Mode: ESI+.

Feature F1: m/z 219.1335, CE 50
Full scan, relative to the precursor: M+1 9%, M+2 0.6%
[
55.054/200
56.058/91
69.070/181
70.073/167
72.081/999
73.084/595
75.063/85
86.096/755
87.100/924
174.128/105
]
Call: Likely formula C9H18N2O4 ([M+H]+, ion C9H19N2O4+). Likely class: Carboxylic acids and derivatives. Confidence 0.98. Elutes at 8.6 min.
Peaks: 55.054 C4H7+; 69.070 C5H9+; 72.081 C4H10N+; 86.096 C5H12N+
Structure candidates for C9H18N2O4 [M+H]+, most likely first: isoleucylserine, CCC(C)C(N)C(=O)NC(CO)C(=O)O, p=25%; Leu-Ser, CC(C)CC(N)C(=O)NC(CO)C(=O)O, p=4%; other, p=71%

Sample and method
Mass spectrometer: Thermo Orbitrap Exploris 240
Run type: pooled QC
Run details: material: Bacterial cells
Project: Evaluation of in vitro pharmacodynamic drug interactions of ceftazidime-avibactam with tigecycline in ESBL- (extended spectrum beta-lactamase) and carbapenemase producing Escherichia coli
